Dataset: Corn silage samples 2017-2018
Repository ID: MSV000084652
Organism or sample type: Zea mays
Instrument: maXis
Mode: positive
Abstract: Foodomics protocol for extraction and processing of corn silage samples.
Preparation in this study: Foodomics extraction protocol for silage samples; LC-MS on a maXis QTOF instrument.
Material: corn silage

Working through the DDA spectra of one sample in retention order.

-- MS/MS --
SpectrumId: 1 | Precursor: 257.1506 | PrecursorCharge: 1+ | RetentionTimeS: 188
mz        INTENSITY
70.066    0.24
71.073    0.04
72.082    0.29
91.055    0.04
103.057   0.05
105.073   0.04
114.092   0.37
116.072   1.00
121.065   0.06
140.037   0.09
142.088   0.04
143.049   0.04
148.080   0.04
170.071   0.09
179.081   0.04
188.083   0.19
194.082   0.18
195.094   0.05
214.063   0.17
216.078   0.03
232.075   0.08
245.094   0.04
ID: Peaks explained: 194.082 C10H12NO3+, 121.065 C8H9O+, 116.072 C5H10NO2+, 114.092 C6H12NO+, 72.082 C4H10N+, 70.066 C4H8N+. Ion C12H21N2O4+, likely [M+H]+ of C12H20N2O4; structure open.
Structure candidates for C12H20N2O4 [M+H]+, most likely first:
CC(=O)NC(C(=O)N1CCCC1C(=O)O)C(C)C, p=0.17
not listed, p=0.83

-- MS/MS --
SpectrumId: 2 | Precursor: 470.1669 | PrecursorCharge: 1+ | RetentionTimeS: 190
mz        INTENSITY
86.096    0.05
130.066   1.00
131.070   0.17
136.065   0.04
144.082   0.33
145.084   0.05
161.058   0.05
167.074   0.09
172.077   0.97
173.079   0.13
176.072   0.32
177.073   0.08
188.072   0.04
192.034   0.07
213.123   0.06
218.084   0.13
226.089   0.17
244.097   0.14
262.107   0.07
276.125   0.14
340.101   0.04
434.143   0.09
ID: Fragment formulas: 172.077 C11H10NO+, 144.082 C10H10N+, 130.066 C9H8N+. Ion C21H28NO11+, likely [M+H]+ of C21H27NO11; structure open.
Structure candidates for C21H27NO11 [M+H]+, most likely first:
O=C(Cc1cn(C2OC(CO)C(O)C2O)c2ccccc12)OCC1OC(O)C(O)C(O)C1O (in silico), p=0.09
O=C(O)Cc1cn(C2OCC(O)C(O)C2OC2OC(CO)C(O)C(O)C2O)c2ccccc12, p=0.04
O=C(Cc1cn(C2OC(CO)C(O)C2O)c2ccccc12)OC1OC(CO)C(O)C(O)C1O (in silico), p=0.03
not listed, p=0.84

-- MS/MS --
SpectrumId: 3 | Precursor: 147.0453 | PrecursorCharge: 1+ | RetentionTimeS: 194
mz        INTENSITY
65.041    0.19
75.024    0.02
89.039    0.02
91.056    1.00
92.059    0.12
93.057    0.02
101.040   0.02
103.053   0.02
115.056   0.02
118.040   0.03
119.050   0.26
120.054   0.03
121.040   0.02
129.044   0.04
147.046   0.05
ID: The ion is C9H7O2+.

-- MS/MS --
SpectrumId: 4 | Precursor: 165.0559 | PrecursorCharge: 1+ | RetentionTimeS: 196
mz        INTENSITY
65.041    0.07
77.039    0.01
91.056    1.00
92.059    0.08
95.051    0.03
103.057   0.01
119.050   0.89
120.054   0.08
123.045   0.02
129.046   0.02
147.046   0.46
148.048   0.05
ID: Peaks explained: 147.046 C9H7O2+, 119.050 C8H7O+, 91.056 C7H7+. The ion is C9H9O3+.

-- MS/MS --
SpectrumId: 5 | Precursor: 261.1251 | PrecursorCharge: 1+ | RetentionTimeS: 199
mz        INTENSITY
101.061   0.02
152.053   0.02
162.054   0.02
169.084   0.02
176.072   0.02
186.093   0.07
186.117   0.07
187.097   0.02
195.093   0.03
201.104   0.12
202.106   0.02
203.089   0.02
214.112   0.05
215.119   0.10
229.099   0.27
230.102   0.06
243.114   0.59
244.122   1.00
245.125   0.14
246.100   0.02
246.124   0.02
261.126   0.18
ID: Ion C14H17N2O3+, likely [M+H]+ of C14H16N2O3; structure open.

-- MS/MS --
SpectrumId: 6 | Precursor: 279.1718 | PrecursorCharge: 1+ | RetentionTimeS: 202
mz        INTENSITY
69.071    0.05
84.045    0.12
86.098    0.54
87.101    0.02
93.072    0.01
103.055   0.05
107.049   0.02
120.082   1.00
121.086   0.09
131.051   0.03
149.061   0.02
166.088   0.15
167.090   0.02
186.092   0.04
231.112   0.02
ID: Neutral formula C15H22N2O3 ([M+H]+); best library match H-Leu-Phe-OH, SMILES CC(C)CC(N)C(=O)NC(Cc1ccccc1)C(=O)O. A positional isomer or stereoisomer could give the same spectrum.

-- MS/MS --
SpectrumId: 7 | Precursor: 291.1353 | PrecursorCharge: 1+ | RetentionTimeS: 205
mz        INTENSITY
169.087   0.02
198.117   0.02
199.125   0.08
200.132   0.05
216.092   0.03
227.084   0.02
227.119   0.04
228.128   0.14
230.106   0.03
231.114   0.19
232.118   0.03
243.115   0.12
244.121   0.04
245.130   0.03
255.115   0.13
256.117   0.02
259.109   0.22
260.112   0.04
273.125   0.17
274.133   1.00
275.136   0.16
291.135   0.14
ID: Ion C15H19N2O4+, likely [M+H]+ of C15H18N2O4; structure open.
Structure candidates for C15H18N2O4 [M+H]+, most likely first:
COc1ccc(-c2c(C)n([O-])c(C)c(C)[n+]2=O)cc1OC, p=0.45
not listed, p=0.55

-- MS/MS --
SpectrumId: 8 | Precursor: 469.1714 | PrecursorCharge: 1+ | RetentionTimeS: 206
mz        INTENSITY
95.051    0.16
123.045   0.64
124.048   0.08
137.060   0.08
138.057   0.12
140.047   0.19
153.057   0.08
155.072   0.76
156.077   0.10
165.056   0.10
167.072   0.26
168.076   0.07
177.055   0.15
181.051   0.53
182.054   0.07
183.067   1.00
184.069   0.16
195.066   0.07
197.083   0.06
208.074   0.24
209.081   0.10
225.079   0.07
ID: Fragment formulas: 183.067 C9H11O4+, 155.072 C8H11O3+. The ion is C22H29O11+.

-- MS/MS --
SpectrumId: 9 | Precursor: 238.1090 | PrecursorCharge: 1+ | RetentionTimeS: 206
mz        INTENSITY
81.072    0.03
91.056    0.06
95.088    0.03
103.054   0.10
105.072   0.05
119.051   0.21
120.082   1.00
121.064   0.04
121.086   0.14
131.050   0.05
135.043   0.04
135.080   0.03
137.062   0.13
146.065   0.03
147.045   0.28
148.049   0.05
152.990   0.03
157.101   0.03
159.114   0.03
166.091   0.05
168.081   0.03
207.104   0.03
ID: Ion C12H16NO4+, likely [M+H]+ of C12H15NO4; structure open.
Structure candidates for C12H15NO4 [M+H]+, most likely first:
N-lactoyl-phenylalanine, CC(O)C(=O)NC(Cc1ccccc1)C(=O)O, p=0.14
3-hydroxypropionyl phenylalanine, O=C(CCO)NC(Cc1ccccc1)C(=O)O, p=0.14
not listed, p=0.72

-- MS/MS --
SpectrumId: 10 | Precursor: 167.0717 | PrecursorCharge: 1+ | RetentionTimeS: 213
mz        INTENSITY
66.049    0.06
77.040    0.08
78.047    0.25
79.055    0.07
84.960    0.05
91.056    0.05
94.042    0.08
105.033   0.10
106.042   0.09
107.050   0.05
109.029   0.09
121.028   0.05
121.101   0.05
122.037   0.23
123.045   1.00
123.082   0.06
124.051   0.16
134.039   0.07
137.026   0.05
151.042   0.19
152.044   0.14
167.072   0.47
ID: Level 3: related to the [M+H]+ ion of 4-Allylpyrocatechol, C=CCc1ccc(O)c(O)c1, with +O (+15.9949 Da). Formula C9H10O3, [M+H]+. The formula is firmer than the structure.

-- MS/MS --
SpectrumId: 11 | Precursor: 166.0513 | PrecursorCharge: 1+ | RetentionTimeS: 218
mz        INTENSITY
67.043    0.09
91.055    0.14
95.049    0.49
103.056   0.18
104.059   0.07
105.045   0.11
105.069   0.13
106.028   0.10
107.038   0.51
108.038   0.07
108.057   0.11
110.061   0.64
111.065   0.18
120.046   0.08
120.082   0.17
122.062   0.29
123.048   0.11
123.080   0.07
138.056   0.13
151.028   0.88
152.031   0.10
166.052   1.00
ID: Ion C8H8NO3+, likely [M+H]+ of C8H7NO3; structure open.
Structure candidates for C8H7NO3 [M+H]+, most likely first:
Coixol, COc1ccc2nc(O)oc2c1, p=0.43
5-methoxy-3H-1,3-benzoxazol-2-one, COc1ccc2oc(=O)[nH]c2c1, p=0.06
not listed, p=0.51

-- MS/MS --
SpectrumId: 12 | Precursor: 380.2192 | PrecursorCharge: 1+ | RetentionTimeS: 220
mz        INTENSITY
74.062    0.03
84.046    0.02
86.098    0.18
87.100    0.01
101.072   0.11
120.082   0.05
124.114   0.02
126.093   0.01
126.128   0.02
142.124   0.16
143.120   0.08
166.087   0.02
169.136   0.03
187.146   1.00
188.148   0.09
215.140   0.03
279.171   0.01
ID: Peaks explained: 187.146 C9H19N2O2+, 86.098 C5H12N+. Ion C19H30N3O5+, likely [M+H]+ of C19H29N3O5; structure open.
Structure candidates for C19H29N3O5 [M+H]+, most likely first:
Thr-Ile-Phe, CCC(C)C(NC(=O)C(N)C(C)O)C(=O)NC(Cc1ccccc1)C(=O)O, p=0.44
Thr-Leu-Phe, CC(C)CC(NC(=O)C(N)C(C)O)C(=O)NC(Cc1ccccc1)C(=O)O, p=0.07
not listed, p=0.49

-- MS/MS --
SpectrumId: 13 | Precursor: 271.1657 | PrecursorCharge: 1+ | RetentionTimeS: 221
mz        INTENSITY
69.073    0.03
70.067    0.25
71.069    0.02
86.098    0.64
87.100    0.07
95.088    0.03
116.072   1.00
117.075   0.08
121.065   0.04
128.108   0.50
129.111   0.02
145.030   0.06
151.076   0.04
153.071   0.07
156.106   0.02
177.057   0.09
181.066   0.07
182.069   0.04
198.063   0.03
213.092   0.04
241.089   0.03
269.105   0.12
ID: Ion C13H23N2O4+, likely [M+H]+ of C13H22N2O4; structure open.
Structure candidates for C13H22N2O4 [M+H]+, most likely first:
CC(=O)NC(CC(C)C)C(=O)N1CCCC1C(=O)O, p=0.10
CCC(C)C(NC(C)=O)C(=O)N1CCCC1C(=O)O (in silico), p=0.07
not listed, p=0.83

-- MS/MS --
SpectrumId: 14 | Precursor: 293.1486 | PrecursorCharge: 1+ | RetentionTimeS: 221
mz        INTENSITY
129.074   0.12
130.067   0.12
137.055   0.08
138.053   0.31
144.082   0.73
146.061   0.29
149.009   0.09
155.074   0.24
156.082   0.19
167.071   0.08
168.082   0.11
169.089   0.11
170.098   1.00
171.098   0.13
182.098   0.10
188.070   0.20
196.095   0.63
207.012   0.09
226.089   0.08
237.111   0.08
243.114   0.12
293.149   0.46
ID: Ion C13H22N2NaO4+, likely [M+Na]+ of C13H22N2O4; structure open. Likely class: Carboxylic acids and derivatives. Another ion of the same compound would help confirm this.

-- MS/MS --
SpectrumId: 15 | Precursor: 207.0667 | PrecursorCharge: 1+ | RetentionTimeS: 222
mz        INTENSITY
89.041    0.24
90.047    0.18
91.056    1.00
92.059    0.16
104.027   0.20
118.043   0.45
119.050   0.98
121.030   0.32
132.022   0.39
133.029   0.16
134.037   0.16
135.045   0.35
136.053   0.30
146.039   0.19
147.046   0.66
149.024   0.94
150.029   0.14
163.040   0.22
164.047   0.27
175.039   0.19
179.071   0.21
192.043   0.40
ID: The ion is C11H11O4+. Likely class: Cinnamic acids and derivatives.

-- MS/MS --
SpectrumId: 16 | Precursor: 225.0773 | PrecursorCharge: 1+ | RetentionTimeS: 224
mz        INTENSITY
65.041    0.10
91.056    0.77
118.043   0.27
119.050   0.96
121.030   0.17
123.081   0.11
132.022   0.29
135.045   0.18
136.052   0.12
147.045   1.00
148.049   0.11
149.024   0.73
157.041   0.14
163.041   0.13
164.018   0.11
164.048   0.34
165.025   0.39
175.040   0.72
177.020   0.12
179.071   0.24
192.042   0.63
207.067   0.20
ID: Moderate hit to Sinapic acid, COc1cc(C=CC(=O)O)cc(OC)c1O; C11H12O5 as [M+H]+. The formula is firmer than the structure.

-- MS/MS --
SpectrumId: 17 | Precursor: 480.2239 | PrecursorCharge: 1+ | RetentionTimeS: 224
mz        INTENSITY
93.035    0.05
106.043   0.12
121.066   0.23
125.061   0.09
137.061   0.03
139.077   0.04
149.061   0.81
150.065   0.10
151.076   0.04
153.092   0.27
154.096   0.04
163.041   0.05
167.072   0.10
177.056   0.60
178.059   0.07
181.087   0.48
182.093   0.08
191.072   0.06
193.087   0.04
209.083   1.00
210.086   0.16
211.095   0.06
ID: Ion C24H34NO9+, likely [M+NH4]+ of C24H30O9; structure open.

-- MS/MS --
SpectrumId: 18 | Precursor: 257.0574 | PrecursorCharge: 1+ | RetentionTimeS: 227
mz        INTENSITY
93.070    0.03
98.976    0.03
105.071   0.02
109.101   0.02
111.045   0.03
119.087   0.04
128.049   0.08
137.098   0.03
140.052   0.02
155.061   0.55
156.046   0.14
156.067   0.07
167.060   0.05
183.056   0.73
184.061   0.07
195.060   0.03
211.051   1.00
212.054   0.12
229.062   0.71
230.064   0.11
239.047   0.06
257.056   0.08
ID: Ion C13H9N2O4+, likely [M+H]+ of C13H8N2O4; structure open.
Structure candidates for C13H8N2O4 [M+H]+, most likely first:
9H-pyrido[3,4-b]indole-1,3-dicarboxylic acid, O=C(O)c1cc2c([nH]c3ccccc32)c(C(=O)O)n1 (in silico), p=0.12
Phenacein, O=C(O)c1cc(=O)cc2[nH]c3c(O)cccc3nc1-2, p=0.10
not listed, p=0.78

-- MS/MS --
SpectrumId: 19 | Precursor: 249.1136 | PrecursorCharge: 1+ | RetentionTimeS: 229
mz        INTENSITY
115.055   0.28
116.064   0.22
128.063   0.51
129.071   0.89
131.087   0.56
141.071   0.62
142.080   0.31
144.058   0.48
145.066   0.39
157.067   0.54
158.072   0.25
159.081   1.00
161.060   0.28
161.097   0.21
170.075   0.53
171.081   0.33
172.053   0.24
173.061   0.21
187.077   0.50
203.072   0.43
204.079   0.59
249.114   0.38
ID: The ion is C14H17O4+.

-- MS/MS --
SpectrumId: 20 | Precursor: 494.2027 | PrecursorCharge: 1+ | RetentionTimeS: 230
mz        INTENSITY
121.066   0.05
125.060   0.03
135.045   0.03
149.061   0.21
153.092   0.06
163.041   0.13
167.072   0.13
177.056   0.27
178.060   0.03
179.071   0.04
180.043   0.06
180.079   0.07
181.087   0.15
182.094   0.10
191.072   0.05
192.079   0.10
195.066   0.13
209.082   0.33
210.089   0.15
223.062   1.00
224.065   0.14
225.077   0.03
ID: Ion C24H32NO10+, likely [M+NH4]+ of C24H28O10; structure open.
Structure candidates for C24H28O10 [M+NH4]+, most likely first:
COc1cc(C(=O)C(COC(C)=O)Oc2c(OC)cc(C)cc2OC)cc(OC)c1OC(C)=O, p=0.08
COc1cc(C(OC(C)=O)C(C)Oc2c(OC)cc(C=CC(=O)O)cc2OC)cc(OC)c1O (in silico), p=0.04
not listed, p=0.88

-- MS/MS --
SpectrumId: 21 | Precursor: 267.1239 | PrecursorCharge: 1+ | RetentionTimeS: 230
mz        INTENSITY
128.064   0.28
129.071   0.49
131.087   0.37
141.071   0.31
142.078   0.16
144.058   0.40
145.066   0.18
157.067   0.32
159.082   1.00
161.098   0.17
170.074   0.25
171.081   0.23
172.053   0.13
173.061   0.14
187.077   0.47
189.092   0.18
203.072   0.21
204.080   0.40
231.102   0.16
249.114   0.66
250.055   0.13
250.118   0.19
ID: Ion C14H19O5+, likely [M+H]+ of C14H18O5; structure open.

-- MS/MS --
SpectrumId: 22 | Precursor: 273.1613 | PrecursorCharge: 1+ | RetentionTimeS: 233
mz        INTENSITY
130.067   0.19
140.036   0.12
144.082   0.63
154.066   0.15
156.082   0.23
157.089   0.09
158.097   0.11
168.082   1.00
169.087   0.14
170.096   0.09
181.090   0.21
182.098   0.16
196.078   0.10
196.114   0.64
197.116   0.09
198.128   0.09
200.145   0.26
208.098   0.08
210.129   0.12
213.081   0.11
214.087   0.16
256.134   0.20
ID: Ion C16H21N2O2+, likely [M+H]+ of C16H20N2O2; structure open.
Structure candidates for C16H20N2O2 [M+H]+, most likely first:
CC(C)CC1NC(C(=O)O)Cc2c1[nH]c1ccccc21, p=0.25
CCCCC1NC(C(=O)O)Cc2c1[nH]c1ccccc21, p=0.06
CC(C)=CCc1[nH]c2ccccc2c1CC(N)C(=O)O, p=0.04
not listed, p=0.65

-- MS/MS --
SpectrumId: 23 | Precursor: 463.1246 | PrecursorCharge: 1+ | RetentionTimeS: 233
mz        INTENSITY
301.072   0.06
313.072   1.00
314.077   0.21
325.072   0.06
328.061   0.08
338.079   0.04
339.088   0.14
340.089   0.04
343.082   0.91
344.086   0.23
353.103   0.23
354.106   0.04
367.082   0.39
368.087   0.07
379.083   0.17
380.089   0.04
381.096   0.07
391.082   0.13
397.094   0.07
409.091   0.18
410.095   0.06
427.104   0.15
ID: The ion is C22H23O11+. Likely class: Flavonoids.

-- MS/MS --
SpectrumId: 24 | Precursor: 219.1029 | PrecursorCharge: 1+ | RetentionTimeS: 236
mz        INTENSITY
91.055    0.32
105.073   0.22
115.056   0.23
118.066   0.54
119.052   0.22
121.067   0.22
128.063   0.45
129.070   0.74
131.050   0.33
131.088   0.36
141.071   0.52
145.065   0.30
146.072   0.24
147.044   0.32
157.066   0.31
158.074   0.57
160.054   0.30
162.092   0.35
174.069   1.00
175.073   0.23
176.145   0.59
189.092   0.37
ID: The ion is C13H15O3+.
Structure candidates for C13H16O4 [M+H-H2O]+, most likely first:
COc1cc(C2OCC3COCC32)ccc1O, p=0.23
COc1ccc(C2OCC3COCC32)cc1O, p=0.09
COc1cc(C23COCC2COC3)ccc1O, p=0.04
not listed, p=0.64

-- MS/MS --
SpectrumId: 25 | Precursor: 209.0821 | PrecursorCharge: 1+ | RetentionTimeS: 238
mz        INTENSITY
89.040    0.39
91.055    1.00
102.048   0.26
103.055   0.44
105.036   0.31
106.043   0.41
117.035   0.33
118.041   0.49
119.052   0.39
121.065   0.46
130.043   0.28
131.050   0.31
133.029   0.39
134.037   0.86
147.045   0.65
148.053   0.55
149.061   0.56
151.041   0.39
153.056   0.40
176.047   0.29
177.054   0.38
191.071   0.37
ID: The ion is C11H13O4+.
